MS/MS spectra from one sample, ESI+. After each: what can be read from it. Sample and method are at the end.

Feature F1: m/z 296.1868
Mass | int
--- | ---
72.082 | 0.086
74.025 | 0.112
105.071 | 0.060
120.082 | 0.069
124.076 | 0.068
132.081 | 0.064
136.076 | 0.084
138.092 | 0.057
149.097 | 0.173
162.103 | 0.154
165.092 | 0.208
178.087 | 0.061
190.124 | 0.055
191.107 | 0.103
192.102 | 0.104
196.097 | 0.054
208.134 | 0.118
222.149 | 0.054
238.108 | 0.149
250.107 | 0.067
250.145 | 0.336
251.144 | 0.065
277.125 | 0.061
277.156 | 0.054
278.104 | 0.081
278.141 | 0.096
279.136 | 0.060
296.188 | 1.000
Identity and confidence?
Ion formula C16H26NO4+; adduct and structure open. RT = 225 s.
Annotated peaks: m/z 296.188 C16H26NO4+ (precursor); m/z 250.145 C14H20NO3+; m/z 238.108 C12H16NO4+; m/z 222.149 C13H20NO2+; m/z 208.134 C12H18NO2+; m/z 196.097 C10H14NO3+; m/z 192.102 C11H14NO2+; m/z 191.107 C12H15O2+; m/z 190.124 C12H16NO+; m/z 178.087 C10H12NO2+; m/z 165.092 C10H13O2+; m/z 149.097 C10H13O+; m/z 138.092 C8H12NO+; m/z 136.076 C8H10NO+; m/z 132.081 C9H10N+; m/z 124.076 C7H10NO+; m/z 120.082 C8H10N+; m/z 105.071 C8H9+; m/z 74.025 C2H4NO2+; m/z 72.082 C4H10N+

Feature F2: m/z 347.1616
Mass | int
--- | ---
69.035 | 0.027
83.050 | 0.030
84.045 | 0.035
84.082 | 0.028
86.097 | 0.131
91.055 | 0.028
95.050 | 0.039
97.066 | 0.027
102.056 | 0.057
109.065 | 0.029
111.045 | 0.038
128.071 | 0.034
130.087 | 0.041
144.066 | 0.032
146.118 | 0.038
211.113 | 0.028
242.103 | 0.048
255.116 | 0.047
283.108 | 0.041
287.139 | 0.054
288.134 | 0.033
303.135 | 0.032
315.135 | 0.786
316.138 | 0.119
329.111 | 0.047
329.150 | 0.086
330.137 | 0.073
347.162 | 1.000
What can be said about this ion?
Ion formula C18H23N2O5+; adduct and structure open. RT = 227 s.
Annotated peaks: m/z 347.162 C18H23N2O5+ (precursor); m/z 329.150 C18H21N2O4+; m/z 315.135 C17H19N2O4+; m/z 303.135 C16H19N2O4+; m/z 287.139 C16H19N2O3+; m/z 283.108 C16H15N2O3+; m/z 242.103 C11H16NO5+; m/z 146.118 C7H16NO2+; m/z 144.066 C6H10NO3+; m/z 130.087 C6H12NO2+; m/z 128.071 C6H10NO2+; m/z 111.045 C6H7O2+; m/z 102.056 C4H8NO2+; m/z 95.050 C6H7O+; m/z 86.097 C5H12N+; m/z 84.045 C4H6NO+

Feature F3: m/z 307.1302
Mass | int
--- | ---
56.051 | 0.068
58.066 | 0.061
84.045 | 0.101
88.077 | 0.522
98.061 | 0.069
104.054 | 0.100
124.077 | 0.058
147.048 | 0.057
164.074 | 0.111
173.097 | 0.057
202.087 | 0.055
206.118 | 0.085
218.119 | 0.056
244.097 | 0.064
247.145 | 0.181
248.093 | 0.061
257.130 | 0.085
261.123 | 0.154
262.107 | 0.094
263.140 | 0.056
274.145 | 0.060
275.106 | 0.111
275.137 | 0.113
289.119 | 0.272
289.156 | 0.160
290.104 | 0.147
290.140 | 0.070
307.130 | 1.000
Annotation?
Ion formula C15H19N2O5+; adduct and structure open. RT = 227 s.
Annotated peaks: m/z 307.130 C15H19N2O5+ (precursor); m/z 290.104 C15H16NO5+; m/z 289.119 C15H17N2O4+; m/z 263.140 C14H19N2O3+; m/z 261.123 C14H17N2O3+; m/z 248.093 C13H14NO4+; m/z 244.097 C14H14NO3+; m/z 218.119 C13H16NO2+; m/z 206.118 C12H16NO2+; m/z 202.087 C12H12NO2+; m/z 173.097 C12H13O+; m/z 124.077 C7H10NO+; m/z 98.061 C5H8NO+; m/z 88.077 C4H10NO+; m/z 84.045 C4H6NO+; m/z 58.066 C3H8N+; m/z 56.051 C3H6N+

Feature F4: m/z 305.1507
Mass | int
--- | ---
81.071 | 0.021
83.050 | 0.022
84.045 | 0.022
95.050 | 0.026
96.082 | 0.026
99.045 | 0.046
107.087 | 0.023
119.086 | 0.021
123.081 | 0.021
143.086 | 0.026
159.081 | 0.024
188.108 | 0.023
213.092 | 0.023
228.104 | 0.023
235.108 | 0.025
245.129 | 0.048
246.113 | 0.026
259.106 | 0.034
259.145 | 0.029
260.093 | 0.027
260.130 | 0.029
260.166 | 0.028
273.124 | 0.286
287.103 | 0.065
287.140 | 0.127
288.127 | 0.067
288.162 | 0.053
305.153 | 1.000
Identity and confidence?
Ion C16H21N2O4+, likely [M+H]+ of C16H20N2O4; structure open. RT = 229 s.
Annotated peaks: m/z 305.153 C16H21N2O4+ (precursor); m/z 287.140 C16H19N2O3+; m/z 273.124 C15H17N2O3+; m/z 260.130 C15H18NO3+; m/z 260.093 C14H14NO4+; m/z 259.145 C15H19N2O2+; m/z 246.113 C14H16NO3+; m/z 245.129 C14H17N2O2+; m/z 235.108 C12H15N2O3+; m/z 228.104 C14H14NO2+; m/z 213.092 C14H13O2+; m/z 188.108 C12H14NO+; m/z 159.081 C11H11O+; m/z 143.086 C11H11+; m/z 119.086 C9H11+; m/z 107.087 C8H11+; m/z 99.045 C5H7O2+; m/z 96.082 C6H10N+; m/z 95.050 C6H7O+; m/z 84.045 C4H6NO+; m/z 83.050 C5H7O+; m/z 81.071 C6H9+
Structure candidates for C16H20N2O4 [M+H]+, most likely first: 0.38 Tomaymycin, CC=C1CC2C(OC)Nc3cc(O)c(OC)cc3C(=O)N2C1; 0.03 CCC1=C(C=C2NC(=O)C(CCC(=O)O)=C2C)NC(=O)C1C; 0.59 other

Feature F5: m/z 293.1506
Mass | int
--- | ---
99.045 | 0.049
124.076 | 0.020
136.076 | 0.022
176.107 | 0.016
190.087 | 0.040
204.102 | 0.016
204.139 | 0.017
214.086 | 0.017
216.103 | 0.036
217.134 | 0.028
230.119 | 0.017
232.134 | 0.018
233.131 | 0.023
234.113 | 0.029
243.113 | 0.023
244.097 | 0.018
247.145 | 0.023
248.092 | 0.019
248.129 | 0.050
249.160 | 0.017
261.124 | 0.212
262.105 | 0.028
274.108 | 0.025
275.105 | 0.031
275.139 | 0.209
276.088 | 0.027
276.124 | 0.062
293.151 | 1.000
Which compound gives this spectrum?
Ion formula C15H21N2O4+; adduct and structure open. RT = 234 s.
Annotated peaks: m/z 293.151 C15H21N2O4+ (precursor); m/z 276.124 C15H18NO4+; m/z 275.139 C15H19N2O3+; m/z 261.124 C14H17N2O3+; m/z 249.160 C14H21N2O2+; m/z 248.129 C14H18NO3+; m/z 248.092 C13H14NO4+; m/z 247.145 C14H19N2O2+; m/z 244.097 C14H14NO3+; m/z 243.113 C14H15N2O2+; m/z 234.113 C13H16NO3+; m/z 233.131 C13H17N2O2+; m/z 232.134 C14H18NO2+; m/z 230.119 C14H16NO2+; m/z 217.134 C13H17N2O+; m/z 216.103 C13H14NO2+; m/z 214.086 C13H12NO2+; m/z 204.139 C13H18NO+; m/z 204.102 C12H14NO2+; m/z 190.087 C11H12NO2+; m/z 176.107 C11H14NO+; m/z 136.076 C8H10NO+; m/z 124.076 C7H10NO+; m/z 99.045 C5H7O2+

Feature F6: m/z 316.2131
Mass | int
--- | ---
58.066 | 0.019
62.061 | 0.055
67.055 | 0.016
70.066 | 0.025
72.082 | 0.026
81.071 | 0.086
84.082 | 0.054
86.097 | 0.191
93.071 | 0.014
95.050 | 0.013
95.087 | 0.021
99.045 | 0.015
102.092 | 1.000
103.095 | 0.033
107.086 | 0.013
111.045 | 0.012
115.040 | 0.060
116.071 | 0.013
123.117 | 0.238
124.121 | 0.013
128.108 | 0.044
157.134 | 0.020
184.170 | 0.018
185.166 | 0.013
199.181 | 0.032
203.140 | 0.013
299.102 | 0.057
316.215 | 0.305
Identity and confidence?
Ion C16H30NO5+, likely [M+H]+ of C16H29NO5; structure open. RT = 234 s.
Annotated peaks: m/z 316.215 C16H30NO5+ (precursor); m/z 128.108 C7H14NO+; m/z 123.117 C9H15+; m/z 115.040 C5H7O3+; m/z 102.092 C5H12NO+; m/z 86.097 C5H12N+; m/z 84.082 C5H10N+; m/z 81.071 C6H9+; m/z 62.061 C2H8NO+
Structure candidates for C16H29NO5 [M+H]+, most likely first: 0.10 COC(=O)CCC(=O)OCCN1C(C)(C)CC(O)CC1(C)C; 0.04 CC1(C)CC(OC(=O)CCCC(=O)O)CC(C)(C)N1CCO (in silico); 0.04 COC(=O)CCC(=O)OC1CC(C)(C)N(CCO)C(C)(C)C1 (in silico); 0.82 other

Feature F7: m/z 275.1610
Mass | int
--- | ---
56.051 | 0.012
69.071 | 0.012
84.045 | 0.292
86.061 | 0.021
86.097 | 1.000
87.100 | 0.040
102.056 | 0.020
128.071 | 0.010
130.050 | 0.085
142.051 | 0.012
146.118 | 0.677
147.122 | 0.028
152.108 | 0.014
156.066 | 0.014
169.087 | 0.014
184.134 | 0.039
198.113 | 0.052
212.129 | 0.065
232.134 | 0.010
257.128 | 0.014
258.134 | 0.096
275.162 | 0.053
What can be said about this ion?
Level 3: related to the [M+H]+ ion of gamma-Glutamylleucine, CC(C)CC(NC(=O)CCC(N)C(=O)O)C(=O)O, with +CH2 (+14.0157 Da). Formula C12H22N2O5, [M+H]+. Most simply one more CH2 (methylated form or homolog), position undetermined. RT = 235 s.
Annotated peaks: m/z 275.162 C12H23N2O5+ (precursor); m/z 258.134 C12H20NO5+; m/z 212.129 C11H18NO3+; m/z 198.113 C10H16NO3+; m/z 184.134 C10H18NO2+; m/z 169.087 C9H13O3+; m/z 156.066 C7H10NO3+; m/z 152.108 C9H14NO+; m/z 146.118 C7H16NO2+; m/z 142.051 C6H8NO3+; m/z 130.050 C5H8NO3+; m/z 102.056 C4H8NO2+; m/z 86.097 C5H12N+; m/z 86.061 C4H8NO+; m/z 84.045 C4H6NO+; m/z 56.051 C3H6N+

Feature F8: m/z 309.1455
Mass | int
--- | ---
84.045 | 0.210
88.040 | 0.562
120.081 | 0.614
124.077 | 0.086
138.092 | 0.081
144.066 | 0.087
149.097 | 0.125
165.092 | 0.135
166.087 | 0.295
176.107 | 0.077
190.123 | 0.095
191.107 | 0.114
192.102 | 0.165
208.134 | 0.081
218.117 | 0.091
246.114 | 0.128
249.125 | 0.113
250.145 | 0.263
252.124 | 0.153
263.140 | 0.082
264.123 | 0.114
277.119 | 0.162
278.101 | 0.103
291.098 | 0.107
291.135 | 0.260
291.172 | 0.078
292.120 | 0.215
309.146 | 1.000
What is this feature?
Ion formula C15H21N2O5+; adduct and structure open. RT = 236 s.
Annotated peaks: m/z 309.146 C15H21N2O5+ (precursor); m/z 292.120 C15H18NO5+; m/z 291.135 C15H19N2O4+; m/z 277.119 C14H17N2O4+; m/z 264.123 C14H18NO4+; m/z 263.140 C14H19N2O3+; m/z 252.124 C13H18NO4+; m/z 250.145 C14H20NO3+; m/z 249.125 C13H17N2O3+; m/z 246.114 C14H16NO3+; m/z 218.117 C13H16NO2+; m/z 208.134 C12H18NO2+; m/z 192.102 C11H14NO2+; m/z 191.107 C12H15O2+; m/z 190.123 C12H16NO+; m/z 176.107 C11H14NO+; m/z 166.087 C9H12NO2+; m/z 165.092 C10H13O2+; m/z 149.097 C10H13O+; m/z 144.066 C6H10NO3+; m/z 138.092 C8H12NO+; m/z 124.077 C7H10NO+; m/z 120.081 C8H10N+; m/z 88.040 C3H6NO2+; m/z 84.045 C4H6NO+

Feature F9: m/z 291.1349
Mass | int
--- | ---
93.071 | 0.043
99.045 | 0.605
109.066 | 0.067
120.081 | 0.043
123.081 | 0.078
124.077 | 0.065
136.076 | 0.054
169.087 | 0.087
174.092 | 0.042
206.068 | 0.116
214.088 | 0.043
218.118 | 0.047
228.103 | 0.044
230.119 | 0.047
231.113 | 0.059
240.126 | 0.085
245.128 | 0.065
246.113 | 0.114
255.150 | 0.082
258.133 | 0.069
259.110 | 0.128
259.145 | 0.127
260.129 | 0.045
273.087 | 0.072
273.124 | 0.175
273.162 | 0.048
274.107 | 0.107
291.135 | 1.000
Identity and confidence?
Ion formula C15H19N2O4+; adduct and structure open. RT = 240 s.
Annotated peaks: m/z 291.135 C15H19N2O4+ (precursor); m/z 274.107 C15H16NO4+; m/z 273.124 C15H17N2O3+; m/z 259.110 C14H15N2O3+; m/z 246.113 C14H16NO3+; m/z 245.128 C14H17N2O2+; m/z 231.113 C13H15N2O2+; m/z 230.119 C14H16NO2+; m/z 228.103 C14H14NO2+; m/z 218.118 C13H16NO2+; m/z 214.088 C13H12NO2+; m/z 174.092 C11H12NO+; m/z 169.087 C9H13O3+; m/z 136.076 C8H10NO+; m/z 124.077 C7H10NO+; m/z 120.081 C8H10N+; m/z 109.066 C7H9O+; m/z 99.045 C5H7O2+; m/z 93.071 C7H9+

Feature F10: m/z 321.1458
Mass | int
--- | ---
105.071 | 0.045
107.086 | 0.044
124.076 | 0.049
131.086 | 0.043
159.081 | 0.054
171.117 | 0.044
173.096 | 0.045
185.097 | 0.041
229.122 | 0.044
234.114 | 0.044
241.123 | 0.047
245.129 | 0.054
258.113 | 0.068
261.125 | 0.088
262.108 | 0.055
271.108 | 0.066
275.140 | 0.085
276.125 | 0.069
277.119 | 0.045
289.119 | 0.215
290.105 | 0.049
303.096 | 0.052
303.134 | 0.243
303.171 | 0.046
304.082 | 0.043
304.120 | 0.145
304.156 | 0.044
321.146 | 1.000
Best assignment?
Ion formula C16H21N2O5+; adduct and structure open. RT = 241 s.
Annotated peaks: m/z 321.146 C16H21N2O5+ (precursor); m/z 304.120 C16H18NO5+; m/z 303.134 C16H19N2O4+; m/z 290.105 C15H16NO5+; m/z 289.119 C15H17N2O4+; m/z 277.119 C14H17N2O4+; m/z 276.125 C15H18NO4+; m/z 275.140 C15H19N2O3+; m/z 271.108 C15H15N2O3+; m/z 262.108 C14H16NO4+; m/z 261.125 C14H17N2O3+; m/z 258.113 C15H16NO3+; m/z 245.129 C14H17N2O2+; m/z 234.114 C13H16NO3+; m/z 229.122 C15H17O2+; m/z 185.097 C13H13O+; m/z 173.096 C12H13O+; m/z 171.117 C13H15+; m/z 159.081 C11H11O+; m/z 131.086 C10H11+; m/z 124.076 C7H10NO+; m/z 107.086 C8H11+; m/z 105.071 C8H9+

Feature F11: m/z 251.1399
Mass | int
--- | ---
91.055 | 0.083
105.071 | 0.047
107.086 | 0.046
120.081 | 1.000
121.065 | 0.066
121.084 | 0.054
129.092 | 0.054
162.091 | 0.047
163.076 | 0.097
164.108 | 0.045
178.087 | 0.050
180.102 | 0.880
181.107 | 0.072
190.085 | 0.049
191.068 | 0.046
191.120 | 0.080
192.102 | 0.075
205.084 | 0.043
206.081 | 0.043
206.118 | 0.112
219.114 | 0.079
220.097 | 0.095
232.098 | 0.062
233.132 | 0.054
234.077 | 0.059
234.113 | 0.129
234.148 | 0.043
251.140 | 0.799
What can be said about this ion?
Ion formula C13H19N2O3+; adduct and structure open. RT = 241 s.
Annotated peaks: m/z 251.140 C13H19N2O3+ (precursor); m/z 234.113 C13H16NO3+; m/z 220.097 C12H14NO3+; m/z 219.114 C12H15N2O2+; m/z 206.118 C12H16NO2+; m/z 206.081 C11H12NO3+; m/z 192.102 C11H14NO2+; m/z 191.120 C11H15N2O+; m/z 180.102 C10H14NO2+; m/z 178.087 C10H12NO2+; m/z 164.108 C10H14NO+; m/z 163.076 C10H11O2+; m/z 162.091 C10H12NO+; m/z 129.092 C7H13O2+; m/z 121.065 C8H9O+; m/z 120.081 C8H10N+; m/z 107.086 C8H11+; m/z 105.071 C8H9+; m/z 91.055 C7H7+

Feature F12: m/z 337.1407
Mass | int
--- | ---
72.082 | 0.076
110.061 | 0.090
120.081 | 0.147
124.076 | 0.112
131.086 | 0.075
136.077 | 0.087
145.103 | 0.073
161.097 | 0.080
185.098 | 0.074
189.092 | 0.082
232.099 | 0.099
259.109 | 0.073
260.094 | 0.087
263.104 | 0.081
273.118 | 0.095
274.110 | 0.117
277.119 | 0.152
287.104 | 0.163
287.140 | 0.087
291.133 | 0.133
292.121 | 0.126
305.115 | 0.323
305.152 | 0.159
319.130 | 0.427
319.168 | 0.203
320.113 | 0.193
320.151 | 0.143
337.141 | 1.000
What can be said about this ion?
Ion formula C16H21N2O6+; adduct and structure open. RT = 242 s.
Annotated peaks: m/z 337.141 C16H21N2O6+ (precursor); m/z 320.113 C16H18NO6+; m/z 319.130 C16H19N2O5+; m/z 305.115 C15H17N2O5+; m/z 292.121 C15H18NO5+; m/z 291.133 C15H19N2O4+; m/z 287.104 C15H15N2O4+; m/z 277.119 C14H17N2O4+; m/z 274.110 C15H16NO4+; m/z 263.104 C13H15N2O4+; m/z 260.094 C14H14NO4+; m/z 259.109 C14H15N2O3+; m/z 232.099 C13H14NO3+; m/z 189.092 C12H13O2+; m/z 185.098 C13H13O+; m/z 161.097 C11H13O+; m/z 145.103 C11H13+; m/z 136.077 C8H10NO+; m/z 131.086 C10H11+; m/z 124.076 C7H10NO+; m/z 120.081 C8H10N+; m/z 110.061 C6H8NO+; m/z 72.082 C4H10N+

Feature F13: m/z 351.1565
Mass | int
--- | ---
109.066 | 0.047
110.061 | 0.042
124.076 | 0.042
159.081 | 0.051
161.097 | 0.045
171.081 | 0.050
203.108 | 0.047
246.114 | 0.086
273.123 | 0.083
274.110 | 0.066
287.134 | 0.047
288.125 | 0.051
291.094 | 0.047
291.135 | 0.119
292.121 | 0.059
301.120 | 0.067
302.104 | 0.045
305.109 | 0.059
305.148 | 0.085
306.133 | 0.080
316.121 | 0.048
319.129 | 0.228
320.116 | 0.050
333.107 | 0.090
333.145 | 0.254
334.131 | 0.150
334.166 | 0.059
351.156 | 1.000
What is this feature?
Ion formula C17H23N2O6+; adduct and structure open. RT = 243 s.
Annotated peaks: m/z 351.156 C17H23N2O6+ (precursor); m/z 334.131 C17H20NO6+; m/z 333.145 C17H21N2O5+; m/z 320.116 C16H18NO6+; m/z 319.129 C16H19N2O5+; m/z 316.121 C17H18NO5+; m/z 302.104 C16H16NO5+; m/z 301.120 C16H17N2O4+; m/z 292.121 C15H18NO5+; m/z 291.135 C15H19N2O4+; m/z 288.125 C16H18NO4+; m/z 274.110 C15H16NO4+; m/z 273.123 C15H17N2O3+; m/z 246.114 C14H16NO3+; m/z 203.108 C13H15O2+; m/z 171.081 C12H11O+; m/z 161.097 C11H13O+; m/z 159.081 C11H11O+; m/z 124.076 C7H10NO+; m/z 110.061 C6H8NO+; m/z 109.066 C7H9O+

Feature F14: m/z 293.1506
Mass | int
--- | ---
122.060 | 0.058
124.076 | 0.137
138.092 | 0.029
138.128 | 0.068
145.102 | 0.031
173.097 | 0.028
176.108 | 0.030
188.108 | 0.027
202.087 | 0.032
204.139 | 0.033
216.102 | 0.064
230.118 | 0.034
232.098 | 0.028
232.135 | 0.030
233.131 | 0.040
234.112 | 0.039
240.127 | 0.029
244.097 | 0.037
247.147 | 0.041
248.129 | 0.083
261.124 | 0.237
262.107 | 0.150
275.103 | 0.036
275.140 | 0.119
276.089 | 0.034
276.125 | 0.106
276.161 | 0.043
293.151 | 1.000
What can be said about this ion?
Ion formula C15H21N2O4+; adduct and structure open. RT = 245 s.
Annotated peaks: m/z 293.151 C15H21N2O4+ (precursor); m/z 276.125 C15H18NO4+; m/z 275.140 C15H19N2O3+; m/z 262.107 C14H16NO4+; m/z 261.124 C14H17N2O3+; m/z 248.129 C14H18NO3+; m/z 247.147 C14H19N2O2+; m/z 244.097 C14H14NO3+; m/z 240.127 C15H16N2O+•; m/z 234.112 C13H16NO3+; m/z 233.131 C13H17N2O2+; m/z 232.135 C14H18NO2+; m/z 232.098 C13H14NO3+; m/z 230.118 C14H16NO2+; m/z 216.102 C13H14NO2+; m/z 204.139 C13H18NO+; m/z 202.087 C12H12NO2+; m/z 188.108 C12H14NO+; m/z 176.108 C11H14NO+; m/z 173.097 C12H13O+; m/z 145.102 C11H13+; m/z 138.128 C9H16N+; m/z 138.092 C8H12NO+; m/z 124.076 C7H10NO+; m/z 122.060 C7H8NO+

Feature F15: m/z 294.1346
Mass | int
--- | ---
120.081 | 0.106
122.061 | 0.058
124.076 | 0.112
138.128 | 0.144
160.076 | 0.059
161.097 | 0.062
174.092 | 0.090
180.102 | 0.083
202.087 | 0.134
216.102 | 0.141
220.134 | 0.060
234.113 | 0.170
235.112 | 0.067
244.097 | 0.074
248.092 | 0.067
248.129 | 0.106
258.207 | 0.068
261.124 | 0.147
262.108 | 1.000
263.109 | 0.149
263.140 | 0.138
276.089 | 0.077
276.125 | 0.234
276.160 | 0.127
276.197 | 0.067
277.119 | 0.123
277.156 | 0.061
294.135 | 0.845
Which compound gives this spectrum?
Ion formula C15H20NO5+; adduct and structure open. RT = 247 s.
Annotated peaks: m/z 294.135 C15H20NO5+ (precursor); m/z 276.125 C15H18NO4+; m/z 262.108 C14H16NO4+; m/z 248.129 C14H18NO3+; m/z 248.092 C13H14NO4+; m/z 244.097 C14H14NO3+; m/z 234.113 C13H16NO3+; m/z 220.134 C13H18NO2+; m/z 216.102 C13H14NO2+; m/z 202.087 C12H12NO2+; m/z 180.102 C10H14NO2+; m/z 174.092 C11H12NO+; m/z 161.097 C11H13O+; m/z 160.076 C10H10NO+; m/z 138.128 C9H16N+; m/z 124.076 C7H10NO+; m/z 122.061 C7H8NO+; m/z 120.081 C8H10N+

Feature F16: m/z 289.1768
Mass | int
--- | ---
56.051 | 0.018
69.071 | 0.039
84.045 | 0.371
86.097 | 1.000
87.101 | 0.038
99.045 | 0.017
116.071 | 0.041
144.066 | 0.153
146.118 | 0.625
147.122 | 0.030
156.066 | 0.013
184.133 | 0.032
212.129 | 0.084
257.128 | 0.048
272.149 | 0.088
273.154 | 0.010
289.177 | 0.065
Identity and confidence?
Ion C13H25N2O5+, likely [M+H]+ of C13H24N2O5; structure open. RT = 247 s.
Annotated peaks: m/z 289.177 C13H25N2O5+ (precursor); m/z 272.149 C13H22NO5+; m/z 212.129 C11H18NO3+; m/z 146.118 C7H16NO2+; m/z 144.066 C6H10NO3+; m/z 116.071 C5H10NO2+; m/z 86.097 C5H12N+; m/z 84.045 C4H6NO+
Structure candidates for C13H24N2O5 [M+H]+, most likely first: 0.13 COC(=O)C(N)CCC(=O)NC(CC(C)C)C(=O)OC (in silico); 0.87 other

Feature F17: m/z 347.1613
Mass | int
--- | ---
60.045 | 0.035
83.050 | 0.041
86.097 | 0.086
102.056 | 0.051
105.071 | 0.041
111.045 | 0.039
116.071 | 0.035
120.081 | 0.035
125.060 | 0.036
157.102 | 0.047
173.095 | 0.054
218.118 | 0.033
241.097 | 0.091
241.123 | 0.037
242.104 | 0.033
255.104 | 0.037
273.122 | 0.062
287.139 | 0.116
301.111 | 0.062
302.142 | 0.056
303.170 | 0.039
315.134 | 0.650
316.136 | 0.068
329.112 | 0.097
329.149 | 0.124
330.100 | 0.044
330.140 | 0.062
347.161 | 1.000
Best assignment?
Ion formula probably C18H23N2O5+. RT = 250 s.
Annotated peaks: m/z 347.161 C18H23N2O5+ (precursor); m/z 329.149 C18H21N2O4+; m/z 315.134 C17H19N2O4+; m/z 303.170 C17H23N2O3+; m/z 302.142 C17H20NO4+; m/z 287.139 C16H19N2O3+; m/z 255.104 C16H15O3+; m/z 241.123 C16H17O2+; m/z 241.097 C14H13N2O2+; m/z 218.118 C13H16NO2+; m/z 157.102 C12H13+; m/z 125.060 C7H9O2+; m/z 120.081 C8H10N+; m/z 116.071 C5H10NO2+; m/z 111.045 C6H7O2+; m/z 105.071 C8H9+; m/z 102.056 C4H8NO2+; m/z 86.097 C5H12N+; m/z 83.050 C5H7O+; m/z 60.045 C2H6NO+

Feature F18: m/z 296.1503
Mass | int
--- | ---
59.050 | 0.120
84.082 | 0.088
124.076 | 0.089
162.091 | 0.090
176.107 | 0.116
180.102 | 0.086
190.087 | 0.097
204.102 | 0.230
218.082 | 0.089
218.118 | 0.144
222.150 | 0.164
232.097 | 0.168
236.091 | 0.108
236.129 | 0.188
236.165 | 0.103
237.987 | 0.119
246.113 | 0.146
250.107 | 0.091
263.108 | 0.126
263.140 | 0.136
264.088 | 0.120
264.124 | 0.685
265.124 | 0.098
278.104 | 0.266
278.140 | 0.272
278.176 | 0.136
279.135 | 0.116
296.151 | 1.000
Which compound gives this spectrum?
Ion C15H22NO5+, likely [M+H]+ of C15H21NO5; structure open. RT = 251 s.
Annotated peaks: m/z 296.151 C15H22NO5+ (precursor); m/z 278.140 C15H20NO4+; m/z 264.124 C14H18NO4+; m/z 250.107 C13H16NO4+; m/z 246.113 C14H16NO3+; m/z 236.129 C13H18NO3+; m/z 236.091 C12H14NO4+; m/z 232.097 C13H14NO3+; m/z 222.150 C13H20NO2+; m/z 218.118 C13H16NO2+; m/z 218.082 C12H12NO3+; m/z 204.102 C12H14NO2+; m/z 190.087 C11H12NO2+; m/z 180.102 C10H14NO2+; m/z 176.107 C11H14NO+; m/z 162.091 C10H12NO+; m/z 124.076 C7H10NO+; m/z 84.082 C5H10N+; m/z 59.050 C3H7O+

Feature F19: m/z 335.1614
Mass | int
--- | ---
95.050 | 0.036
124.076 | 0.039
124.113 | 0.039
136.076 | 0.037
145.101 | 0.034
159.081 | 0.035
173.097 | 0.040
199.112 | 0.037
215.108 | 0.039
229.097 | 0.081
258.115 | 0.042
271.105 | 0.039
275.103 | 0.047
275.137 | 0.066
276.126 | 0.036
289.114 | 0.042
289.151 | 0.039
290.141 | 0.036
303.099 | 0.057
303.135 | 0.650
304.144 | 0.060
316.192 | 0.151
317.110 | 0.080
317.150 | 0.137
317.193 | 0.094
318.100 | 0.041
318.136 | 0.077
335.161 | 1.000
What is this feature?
Ion formula C17H23N2O5+; adduct and structure open. RT = 253 s.
Annotated peaks: m/z 335.161 C17H23N2O5+ (precursor); m/z 318.136 C17H20NO5+; m/z 317.150 C17H21N2O4+; m/z 303.135 C16H19N2O4+; m/z 290.141 C16H20NO4+; m/z 276.126 C15H18NO4+; m/z 275.103 C14H15N2O4+; m/z 258.115 C15H16NO3+; m/z 229.097 C13H13N2O2+; m/z 215.108 C14H15O2+; m/z 199.112 C14H15O+; m/z 173.097 C12H13O+; m/z 159.081 C11H11O+; m/z 145.101 C11H13+; m/z 136.076 C8H10NO+; m/z 124.113 C8H14N+; m/z 124.076 C7H10NO+; m/z 95.050 C6H7O+

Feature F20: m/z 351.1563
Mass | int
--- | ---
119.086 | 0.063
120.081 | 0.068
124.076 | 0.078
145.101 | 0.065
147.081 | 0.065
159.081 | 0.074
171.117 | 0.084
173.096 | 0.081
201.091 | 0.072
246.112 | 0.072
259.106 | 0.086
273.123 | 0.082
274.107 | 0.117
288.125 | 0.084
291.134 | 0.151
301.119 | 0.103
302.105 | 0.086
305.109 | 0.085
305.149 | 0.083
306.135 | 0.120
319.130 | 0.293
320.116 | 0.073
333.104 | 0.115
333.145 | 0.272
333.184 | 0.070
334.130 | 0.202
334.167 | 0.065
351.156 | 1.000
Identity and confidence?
Ion formula C17H23N2O6+; adduct and structure open. RT = 254 s.
Annotated peaks: m/z 351.156 C17H23N2O6+ (precursor); m/z 334.130 C17H20NO6+; m/z 333.145 C17H21N2O5+; m/z 320.116 C16H18NO6+; m/z 319.130 C16H19N2O5+; m/z 306.135 C16H20NO5+; m/z 305.149 C16H21N2O4+; m/z 302.105 C16H16NO5+; m/z 301.119 C16H17N2O4+; m/z 291.134 C15H19N2O4+; m/z 288.125 C16H18NO4+; m/z 274.107 C15H16NO4+; m/z 273.123 C15H17N2O3+; m/z 259.106 C11H17NO6+•; m/z 246.112 C14H16NO3+; m/z 201.091 C13H13O2+; m/z 173.096 C12H13O+; m/z 171.117 C13H15+; m/z 159.081 C11H11O+; m/z 147.081 C10H11O+; m/z 145.101 C11H13+; m/z 124.076 C7H10NO+; m/z 120.081 C8H10N+; m/z 119.086 C9H11+

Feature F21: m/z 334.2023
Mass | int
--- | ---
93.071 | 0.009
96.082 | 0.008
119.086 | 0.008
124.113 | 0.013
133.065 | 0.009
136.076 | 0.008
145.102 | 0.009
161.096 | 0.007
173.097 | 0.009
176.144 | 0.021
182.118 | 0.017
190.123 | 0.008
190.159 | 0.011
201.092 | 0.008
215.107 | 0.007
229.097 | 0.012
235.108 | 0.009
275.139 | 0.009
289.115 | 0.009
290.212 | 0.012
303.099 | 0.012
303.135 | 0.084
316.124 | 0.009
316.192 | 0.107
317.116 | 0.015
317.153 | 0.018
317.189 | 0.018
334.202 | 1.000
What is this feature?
Ion formula C19H28NO4+; adduct and structure open. RT = 254 s.
Annotated peaks: m/z 334.202 C19H28NO4+ (precursor); m/z 316.192 C19H26NO3+; m/z 290.212 C18H28NO2+; m/z 215.107 C14H15O2+; m/z 201.092 C13H13O2+; m/z 190.159 C13H20N+; m/z 190.123 C12H16NO+; m/z 182.118 C10H16NO2+; m/z 176.144 C12H18N+; m/z 173.097 C12H13O+; m/z 161.096 C11H13O+; m/z 145.102 C11H13+; m/z 136.076 C8H10NO+; m/z 133.065 C9H9O+; m/z 124.113 C8H14N+; m/z 119.086 C9H11+; m/z 96.082 C6H10N+; m/z 93.071 C7H9+

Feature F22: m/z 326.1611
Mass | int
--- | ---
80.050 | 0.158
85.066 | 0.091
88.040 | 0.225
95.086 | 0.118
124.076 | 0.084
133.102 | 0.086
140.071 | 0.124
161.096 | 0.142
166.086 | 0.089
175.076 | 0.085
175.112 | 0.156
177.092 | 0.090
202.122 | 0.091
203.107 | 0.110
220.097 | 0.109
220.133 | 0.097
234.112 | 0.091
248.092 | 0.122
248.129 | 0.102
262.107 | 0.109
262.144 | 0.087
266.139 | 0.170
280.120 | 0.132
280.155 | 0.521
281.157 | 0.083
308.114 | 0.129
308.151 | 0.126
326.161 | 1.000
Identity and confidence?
Ion C16H24NO6+, likely [M+H]+ of C16H23NO6; structure open. Class: Carboxylic acids and derivatives. RT = 255 s.
Annotated peaks: m/z 326.161 C16H24NO6+ (precursor); m/z 308.151 C16H22NO5+; m/z 280.155 C15H22NO4+; m/z 280.120 C14H18NO5+; m/z 266.139 C14H20NO4+; m/z 262.144 C15H20NO3+; m/z 262.107 C14H16NO4+; m/z 248.129 C14H18NO3+; m/z 248.092 C13H14NO4+; m/z 234.112 C13H16NO3+; m/z 220.133 C13H18NO2+; m/z 220.097 C12H14NO3+; m/z 203.107 C13H15O2+; m/z 202.122 C13H16NO+; m/z 177.092 C11H13O2+; m/z 175.112 C12H15O+; m/z 175.076 C11H11O2+; m/z 166.086 C9H12NO2+; m/z 161.096 C11H13O+; m/z 140.071 C7H10NO2+; m/z 124.076 C7H10NO+; m/z 95.086 C7H11+; m/z 88.040 C3H6NO2+; m/z 85.066 C5H9O+; m/z 80.050 C5H6N+

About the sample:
Listed for the study as a whole: Synechococcus, environmental samples
Mass spectrometer: Q Exactive
Method: Pos mode, MS2
Study: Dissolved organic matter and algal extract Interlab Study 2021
Keywords: Marine water, Phytoplankton
